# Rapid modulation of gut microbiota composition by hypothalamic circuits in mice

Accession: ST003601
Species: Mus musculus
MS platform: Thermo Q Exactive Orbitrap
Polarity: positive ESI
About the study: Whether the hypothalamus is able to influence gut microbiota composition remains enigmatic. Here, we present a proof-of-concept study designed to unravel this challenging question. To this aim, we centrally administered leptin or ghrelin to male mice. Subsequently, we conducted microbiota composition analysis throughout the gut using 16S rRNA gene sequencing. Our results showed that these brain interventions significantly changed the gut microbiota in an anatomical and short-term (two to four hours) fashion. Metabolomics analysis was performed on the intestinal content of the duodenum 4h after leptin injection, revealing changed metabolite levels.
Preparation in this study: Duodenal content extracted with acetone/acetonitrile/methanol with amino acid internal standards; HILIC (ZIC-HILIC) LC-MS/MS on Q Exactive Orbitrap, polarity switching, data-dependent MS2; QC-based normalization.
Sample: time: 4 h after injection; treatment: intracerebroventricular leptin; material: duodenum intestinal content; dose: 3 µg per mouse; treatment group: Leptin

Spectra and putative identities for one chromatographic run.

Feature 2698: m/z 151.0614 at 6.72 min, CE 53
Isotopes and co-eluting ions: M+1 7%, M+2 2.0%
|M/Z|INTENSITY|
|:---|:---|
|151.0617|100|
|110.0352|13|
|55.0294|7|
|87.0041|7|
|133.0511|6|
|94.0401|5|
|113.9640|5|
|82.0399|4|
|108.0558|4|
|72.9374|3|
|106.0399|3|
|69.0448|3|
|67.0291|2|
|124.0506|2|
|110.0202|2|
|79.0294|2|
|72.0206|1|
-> Composition C6H7N4O+; not identified further. Likely class: Imidazopyrimidines. (p = 1.00).
Peaks: 55.0294: C2H3N2+ loss of C4H4N2O; 67.0291: C3H3N2+ loss of C3H4N2O; 69.0448: C3H5N2+ loss of C3H2N2O; 79.0294: C4H3N2+ loss of C2H4N2O; 82.0399: C3H4N3+ loss of C3H3NO; 94.0401: C4H4N3+ loss of C2H3NO; 106.0399: C5H4N3+ loss of CH3NO; 108.0558: C5H6N3+ loss of HNCO; 110.0352: C4H4N3O+ loss of C2H3N; 124.0506: C5H6N3O+ loss of HCN; 133.0511: C6H5N4+ loss of H2O; 151.0617: precursor

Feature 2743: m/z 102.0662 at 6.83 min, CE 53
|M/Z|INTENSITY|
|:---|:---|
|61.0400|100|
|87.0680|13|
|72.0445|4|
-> Composition C3H8N3O+; not identified further. (p = 1.00)

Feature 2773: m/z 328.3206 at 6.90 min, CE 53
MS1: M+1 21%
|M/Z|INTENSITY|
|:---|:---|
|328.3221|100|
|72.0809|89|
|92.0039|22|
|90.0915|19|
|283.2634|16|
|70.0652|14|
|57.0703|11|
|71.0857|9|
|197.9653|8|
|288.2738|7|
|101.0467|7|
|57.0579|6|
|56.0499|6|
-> C20H42NO2+; most likely C20H41NO2 as [M+H]+. No structure assigned. (p = 0.96).
Candidates for C20H41NO2 [M+H]+, with the chance of each: 2-(dimethylamino)ethyl hexadecanoate, CCCCCCCCCCCCCCCC(=O)OCCN(C)C (16%); 1-(dimethylamino)ethyl hexadecanoate, CCCCCCCCCCCCCCCC(=O)OC(C)N(C)C (9%); not listed (75%)
Peaks: 56.0499: C3H6N+; 57.0703: C4H9+; 70.0652: C4H8N+; 71.0857: C5H11+; 72.0809: C4H10N+; 90.0915: C4H12NO+; 283.2634: C18H35O2+ loss of C2H7N; 328.3221: precursor

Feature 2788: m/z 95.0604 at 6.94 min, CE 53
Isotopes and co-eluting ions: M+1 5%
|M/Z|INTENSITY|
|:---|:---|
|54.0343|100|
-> Composition C5H7N2+; not identified further. Possibly formed in the source. (p = 1.00).
Peaks: 54.0343: C3H4N+ loss of C2H3N

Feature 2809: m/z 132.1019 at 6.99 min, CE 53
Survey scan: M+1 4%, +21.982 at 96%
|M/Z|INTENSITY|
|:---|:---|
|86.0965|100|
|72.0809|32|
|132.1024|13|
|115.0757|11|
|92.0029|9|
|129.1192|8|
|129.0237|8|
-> C6H14NO2+; most likely C6H13NO2 as [M+H]+. No structure assigned. Likely class: Carboxylic acids and derivatives. (p = 0.94).
Candidates for C6H13NO2 [M+H]+, with the chance of each: Isoleucine, CCC(C)C(N)C(=O)O (14%); not listed (86%)
Peaks: 72.0809: C4H10N+ loss of C2H4O2; 86.0965: C5H12N+ loss of CH2O2; 115.0757: C6H11O2+ loss of NH3; 132.1024: precursor

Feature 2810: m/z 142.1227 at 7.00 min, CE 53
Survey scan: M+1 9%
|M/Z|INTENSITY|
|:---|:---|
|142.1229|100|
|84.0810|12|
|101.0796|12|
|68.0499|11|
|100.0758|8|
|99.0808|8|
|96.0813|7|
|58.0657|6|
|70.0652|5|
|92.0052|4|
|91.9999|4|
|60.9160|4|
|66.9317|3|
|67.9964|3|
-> Composition C8H16NO+; not identified further. (p = 0.99).
Peaks: 58.0657: C3H8N+ loss of C5H8O; 68.0499: C4H6N+ loss of C4H10O; 70.0652: C4H8N+ loss of C4H8O; 84.0810: C5H10N+ loss of C3H6O; 96.0813: C6H10N+ loss of C2H6O; 99.0808: C6H11O+ loss of C2H5N; 100.0758: C5H10NO+ loss of C3H6; 142.1229: precursor

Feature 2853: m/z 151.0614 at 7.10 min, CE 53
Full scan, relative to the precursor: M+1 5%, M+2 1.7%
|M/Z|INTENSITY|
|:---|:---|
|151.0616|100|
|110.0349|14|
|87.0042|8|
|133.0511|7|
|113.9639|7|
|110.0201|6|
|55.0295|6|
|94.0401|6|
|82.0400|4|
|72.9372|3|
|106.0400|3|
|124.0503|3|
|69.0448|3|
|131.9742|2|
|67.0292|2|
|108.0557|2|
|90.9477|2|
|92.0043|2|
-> Composition C6H7N4O+; not identified further. Likely class: Imidazopyrimidines. (p = 1.00).
Peaks: 55.0295: C2H3N2+ loss of C4H4N2O; 67.0292: C3H3N2+ loss of C3H4N2O; 69.0448: C3H5N2+ loss of C3H2N2O; 82.0400: C3H4N3+ loss of C3H3NO; 94.0401: C4H4N3+ loss of C2H3NO; 106.0400: C5H4N3+ loss of CH3NO; 108.0557: C5H6N3+ loss of HNCO; 110.0349: C4H4N3O+ loss of C2H3N; 124.0503: C5H6N3O+ loss of HCN; 133.0511: C6H5N4+ loss of H2O; 151.0616: precursor

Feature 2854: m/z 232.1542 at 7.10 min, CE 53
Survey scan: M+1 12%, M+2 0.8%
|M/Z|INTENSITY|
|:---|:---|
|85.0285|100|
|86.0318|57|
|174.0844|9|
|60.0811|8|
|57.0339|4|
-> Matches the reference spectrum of CAR 4:0: C11H21NO4, ion [M+H]+. Branching and the place of the chain on the backbone are not determined.
Peaks: 57.0339: C3H5O+; 60.0811: C3H10N+; 85.0285: C4H5O2+

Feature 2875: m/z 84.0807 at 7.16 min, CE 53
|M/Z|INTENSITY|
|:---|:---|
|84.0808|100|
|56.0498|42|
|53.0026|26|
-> Composition C5H10N+; not identified further. (p = 1.00).
Candidates for C5H11NO [M+H-H2O]+, with the chance of each: Isovaleramide, CC(C)CC(N)=O (20%); N-Butylformamide, CCCCNC=O (5%); not listed (75%)
Peaks: 56.0498: C3H6N+ loss of C2H4; 84.0808: precursor

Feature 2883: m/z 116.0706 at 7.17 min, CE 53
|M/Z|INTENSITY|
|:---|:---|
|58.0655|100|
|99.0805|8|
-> C5H10NO2+; most likely C5H9NO2 as [M+H]+. No structure assigned. (p = 0.97).
Peaks: 58.0655: C3H8N+ loss of C2H2O2

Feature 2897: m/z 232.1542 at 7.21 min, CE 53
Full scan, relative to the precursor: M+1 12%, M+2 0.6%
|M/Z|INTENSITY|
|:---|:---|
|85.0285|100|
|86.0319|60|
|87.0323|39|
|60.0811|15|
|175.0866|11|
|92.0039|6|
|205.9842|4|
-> Composition C11H22NO4+; not identified further. Likely class: Fatty Acyls. (p = 1.00).
Peaks: 60.0811: C3H10N+; 85.0285: C4H5O2+

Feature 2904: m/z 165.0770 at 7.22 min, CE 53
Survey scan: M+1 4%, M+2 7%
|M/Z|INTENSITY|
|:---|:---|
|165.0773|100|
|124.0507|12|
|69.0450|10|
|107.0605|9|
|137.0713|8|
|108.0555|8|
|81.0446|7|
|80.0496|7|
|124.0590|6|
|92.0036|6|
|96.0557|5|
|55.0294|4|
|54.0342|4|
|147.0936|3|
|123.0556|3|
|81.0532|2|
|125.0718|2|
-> Composition C7H9N4O+; not identified further. (p = 1.00).
Peaks: 54.0342: C3H4N+; 55.0294: C2H3N2+; 69.0450: C3H5N2+ loss of C4H4N2O; 80.0496: C5H6N+ loss of C2H3N3O; 81.0446: C4H5N2+ loss of C3H4N2O; 96.0557: C4H6N3+ loss of C3H3NO; 107.0605: C6H7N2+ loss of CH2N2O; 108.0555: C5H6N3+ loss of C2H3NO; 123.0556: C6H7N2O+ loss of CH2N2; 124.0507: C5H6N3O+ loss of C2H3N; 125.0718: C6H9N2O+ loss of CN2; 165.0773: precursor

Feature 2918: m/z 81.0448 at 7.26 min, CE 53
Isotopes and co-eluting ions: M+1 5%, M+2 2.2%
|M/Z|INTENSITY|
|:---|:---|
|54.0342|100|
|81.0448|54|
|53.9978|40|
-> C4H5N2+; most likely C4H4N2 as [M+H]+. No structure assigned. (p = 0.90).
Candidates for C4H4N2 [M+H]+, with the chance of each: Pyrimidine, c1cncnc1 (30%); Pyrazine, c1cnccn1 (17%); Succinonitrile, N#CCCC#N (9%); Pyridazine, c1ccnnc1 (8%); cyclobut-3-ene-1,2-diimine, N=c1ccc1=N (6%); not listed (30%)
Peaks: 54.0342: C3H4N+ loss of HCN; 81.0448: precursor

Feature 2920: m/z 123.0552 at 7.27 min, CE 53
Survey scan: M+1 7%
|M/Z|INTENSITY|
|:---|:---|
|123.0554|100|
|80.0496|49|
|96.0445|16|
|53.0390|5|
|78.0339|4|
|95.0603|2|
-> Neutral formula C6H6N2O ([M+H]+); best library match Nicotinamide, SMILES NC(=O)c1cccnc1. Isomers are not excluded. (Organoheterocyclic compounds / Pyridines and derivatives).
Peaks: 53.0390: C4H5+ loss of C2H2N2O; 78.0339: C5H4N+ loss of CH3NO; 80.0496: C5H6N+ loss of HNCO; 96.0445: C5H6NO+ loss of HCN; 123.0554: precursor

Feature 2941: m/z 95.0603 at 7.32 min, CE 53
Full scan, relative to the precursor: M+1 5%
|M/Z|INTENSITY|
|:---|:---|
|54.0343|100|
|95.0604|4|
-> Composition C5H7N2+; not identified further. (p = 1.00).
Peaks: 54.0343: C3H4N+ loss of C2H3N; 95.0604: precursor

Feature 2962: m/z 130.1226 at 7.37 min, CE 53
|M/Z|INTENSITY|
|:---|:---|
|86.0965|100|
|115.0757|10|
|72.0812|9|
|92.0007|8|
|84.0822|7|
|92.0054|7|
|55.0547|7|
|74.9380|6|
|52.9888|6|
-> Composition C7H16NO+; not identified further. (p = 0.99).
Peaks: 55.0547: C4H7+ loss of C3H9NO; 72.0812: C4H10N+ loss of C3H6O; 86.0965: C5H12N+ loss of C2H4O

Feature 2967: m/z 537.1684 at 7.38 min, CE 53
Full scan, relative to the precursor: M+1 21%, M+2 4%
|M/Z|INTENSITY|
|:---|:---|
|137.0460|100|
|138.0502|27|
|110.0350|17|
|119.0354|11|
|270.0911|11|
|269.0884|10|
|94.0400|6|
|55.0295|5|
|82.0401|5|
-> Composition C20H25N8O10+; not identified further. Likely class: Purine nucleosides. (p = 1.00).
Candidates for C10H12N4O5 [2M+H]+, with the chance of each: Inosine, O=c1nc[nH]c2c1ncn2C1OC(CO)C(O)C1O (30%); not listed (70%)
Peaks: 55.0295: C2H3N2+; 82.0401: C3H4N3+; 94.0400: C4H4N3+; 110.0350: C4H4N3O+; 119.0354: C5H3N4+; 137.0460: C5H5N4O+; 269.0884: C10H13N4O5+

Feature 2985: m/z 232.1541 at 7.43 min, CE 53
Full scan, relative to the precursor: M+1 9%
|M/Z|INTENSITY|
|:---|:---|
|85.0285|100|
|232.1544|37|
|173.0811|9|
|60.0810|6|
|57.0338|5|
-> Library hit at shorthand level: CAR 4:0 | C11H22NO4 | [M]+. The spectrum gives chain length, not branching or attachment site.
Peaks: 57.0338: C3H5O+; 60.0810: C3H10N+; 85.0285: C4H5O2+; 173.0811: C8H13O4+ loss of C3H9N; 232.1544: precursor

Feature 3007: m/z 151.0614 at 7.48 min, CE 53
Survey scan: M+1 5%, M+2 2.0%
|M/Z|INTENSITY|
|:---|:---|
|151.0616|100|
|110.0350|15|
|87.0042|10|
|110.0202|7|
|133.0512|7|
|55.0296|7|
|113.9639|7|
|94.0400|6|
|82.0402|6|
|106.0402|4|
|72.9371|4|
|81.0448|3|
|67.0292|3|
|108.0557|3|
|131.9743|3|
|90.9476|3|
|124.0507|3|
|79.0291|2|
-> Composition C6H7N4O+; not identified further. Likely class: Imidazopyrimidines. (p = 1.00).
Peaks: 55.0296: C2H3N2+ loss of C4H4N2O; 67.0292: C3H3N2+ loss of C3H4N2O; 79.0291: C4H3N2+ loss of C2H4N2O; 81.0448: C4H5N2+ loss of C2H2N2O; 82.0402: C3H4N3+ loss of C3H3NO; 94.0400: C4H4N3+ loss of C2H3NO; 106.0402: C5H4N3+ loss of CH3NO; 108.0557: C5H6N3+ loss of HNCO; 110.0350: C4H4N3O+ loss of C2H3N; 124.0507: C5H6N3O+ loss of HCN; 133.0512: C6H5N4+ loss of H2O; 151.0616: precursor

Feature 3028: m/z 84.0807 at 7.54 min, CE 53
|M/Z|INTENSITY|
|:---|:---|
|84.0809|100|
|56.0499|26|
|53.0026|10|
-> Composition C5H10N+; not identified further. (p = 1.00).
Candidates for C5H11NO [M+H-H2O]+, with the chance of each: Isovaleramide, CC(C)CC(N)=O (20%); N-Butylformamide, CCCCNC=O (5%); not listed (75%)
Peaks: 56.0499: C3H6N+ loss of C2H4; 84.0809: precursor

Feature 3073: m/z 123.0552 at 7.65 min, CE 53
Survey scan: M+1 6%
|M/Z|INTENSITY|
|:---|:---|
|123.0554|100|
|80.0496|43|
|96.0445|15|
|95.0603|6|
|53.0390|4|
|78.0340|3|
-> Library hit: Nicotinamide; C6H6N2O; [M+H]+; NC(=O)c1cccnc1. Belongs to Pyridines and derivatives.
Peaks: 53.0390: C4H5+ loss of C2H2N2O; 78.0340: C5H4N+ loss of CH3NO; 80.0496: C5H6N+ loss of HNCO; 96.0445: C5H6NO+ loss of HCN; 123.0554: precursor

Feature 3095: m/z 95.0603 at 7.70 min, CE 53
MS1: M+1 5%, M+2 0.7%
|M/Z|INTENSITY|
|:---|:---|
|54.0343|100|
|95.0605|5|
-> Composition C5H7N2+; not identified further. (p = 1.00).
Peaks: 54.0343: C3H4N+ loss of C2H3N; 95.0605: precursor

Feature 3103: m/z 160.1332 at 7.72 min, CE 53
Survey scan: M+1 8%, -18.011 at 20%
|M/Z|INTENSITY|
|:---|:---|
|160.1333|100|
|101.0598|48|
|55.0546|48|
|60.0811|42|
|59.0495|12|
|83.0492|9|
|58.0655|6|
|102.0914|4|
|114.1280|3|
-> Composition C8H18NO2+; not identified further. (p = 1.00).
Peaks: 55.0546: C4H7+; 58.0655: C3H8N+; 59.0495: C3H7O+; 60.0811: C3H10N+; 83.0492: C5H7O+ loss of C3H11NO; 101.0598: C5H9O2+ loss of C3H9N; 102.0914: C5H12NO+ loss of C3H6O; 114.1280: C7H16N+ loss of CH2O2; 160.1333: precursor

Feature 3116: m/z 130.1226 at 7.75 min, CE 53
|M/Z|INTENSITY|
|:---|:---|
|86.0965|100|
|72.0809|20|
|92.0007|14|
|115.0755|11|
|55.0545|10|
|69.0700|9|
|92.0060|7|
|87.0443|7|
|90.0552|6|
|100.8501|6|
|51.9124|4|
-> Composition C7H16NO+; not identified further. (p = 0.99).
Peaks: 55.0545: C4H7+ loss of C3H9NO; 69.0700: C5H9+ loss of C2H7NO; 72.0809: C4H10N+ loss of C3H6O; 86.0965: C5H12N+ loss of C2H4O

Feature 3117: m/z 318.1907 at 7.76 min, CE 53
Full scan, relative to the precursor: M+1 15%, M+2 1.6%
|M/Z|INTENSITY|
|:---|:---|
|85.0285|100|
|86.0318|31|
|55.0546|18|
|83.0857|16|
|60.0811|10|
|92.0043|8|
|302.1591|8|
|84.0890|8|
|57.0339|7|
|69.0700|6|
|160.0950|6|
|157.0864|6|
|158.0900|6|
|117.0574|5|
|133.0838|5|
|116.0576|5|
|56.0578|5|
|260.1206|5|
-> acylcarnitine; CAR 8:1;O2; C15H27NO6; [M+H]+. The places of the oxygens and of any double bond are not determined.
Peaks: 55.0546: C4H7+; 57.0339: C3H5O+; 60.0811: C3H10N+; 69.0700: C5H9+; 83.0857: C6H11+; 85.0285: C4H5O2+; 157.0864: C8H13O3+

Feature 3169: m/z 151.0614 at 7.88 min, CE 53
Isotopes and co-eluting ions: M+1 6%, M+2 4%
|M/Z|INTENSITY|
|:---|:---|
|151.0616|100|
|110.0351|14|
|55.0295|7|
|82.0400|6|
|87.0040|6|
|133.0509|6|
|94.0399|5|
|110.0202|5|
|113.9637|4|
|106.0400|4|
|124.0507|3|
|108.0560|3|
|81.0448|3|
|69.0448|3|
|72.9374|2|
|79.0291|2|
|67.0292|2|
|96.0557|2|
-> Composition C6H7N4O+; not identified further. Likely class: Imidazopyrimidines. (p = 1.00).
Peaks: 55.0295: C2H3N2+ loss of C4H4N2O; 67.0292: C3H3N2+ loss of C3H4N2O; 69.0448: C3H5N2+ loss of C3H2N2O; 79.0291: C4H3N2+ loss of C2H4N2O; 81.0448: C4H5N2+ loss of C2H2N2O; 82.0400: C3H4N3+ loss of C3H3NO; 94.0399: C4H4N3+ loss of C2H3NO; 96.0557: C4H6N3+ loss of C2HNO; 106.0400: C5H4N3+ loss of CH3NO; 108.0560: C5H6N3+ loss of HNCO; 110.0351: C4H4N3O+ loss of C2H3N; 124.0507: C5H6N3O+ loss of HCN; 133.0509: C6H5N4+ loss of H2O; 151.0616: precursor

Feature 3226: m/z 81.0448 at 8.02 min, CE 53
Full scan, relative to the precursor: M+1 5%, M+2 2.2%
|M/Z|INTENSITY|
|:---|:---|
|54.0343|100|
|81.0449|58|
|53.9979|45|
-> C4H5N2+; most likely C4H4N2 as [M+H]+. No structure assigned. (p = 0.90).
Candidates for C4H4N2 [M+H]+, with the chance of each: Pyrimidine, c1cncnc1 (30%); Pyrazine, c1cnccn1 (17%); Succinonitrile, N#CCCC#N (9%); Pyridazine, c1ccnnc1 (8%); cyclobut-3-ene-1,2-diimine, N=c1ccc1=N (6%); not listed (30%)
Peaks: 54.0343: C3H4N+ loss of HCN; 81.0449: precursor

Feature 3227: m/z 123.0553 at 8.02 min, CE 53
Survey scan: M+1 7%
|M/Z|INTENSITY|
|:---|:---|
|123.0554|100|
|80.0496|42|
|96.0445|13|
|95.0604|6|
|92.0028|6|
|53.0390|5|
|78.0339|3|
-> Level 2: Nicotinamide | C6H6N2O | [M+H]+ | NC(=O)c1cccnc1.
Peaks: 53.0390: C4H5+ loss of C2H2N2O; 78.0339: C5H4N+ loss of CH3NO; 80.0496: C5H6N+ loss of HNCO; 96.0445: C5H6NO+ loss of HCN; 123.0554: precursor

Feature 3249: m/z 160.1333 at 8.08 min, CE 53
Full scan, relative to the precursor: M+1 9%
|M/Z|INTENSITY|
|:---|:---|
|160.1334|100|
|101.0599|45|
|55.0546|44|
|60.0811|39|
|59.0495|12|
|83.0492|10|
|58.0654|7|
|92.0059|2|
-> Composition C8H18NO2+; not identified further. (p = 1.00).
Peaks: 55.0546: C4H7+; 58.0654: C3H8N+; 59.0495: C3H7O+; 60.0811: C3H10N+; 83.0492: C5H7O+ loss of C3H11NO; 101.0599: C5H9O2+ loss of C3H9N; 160.1334: precursor
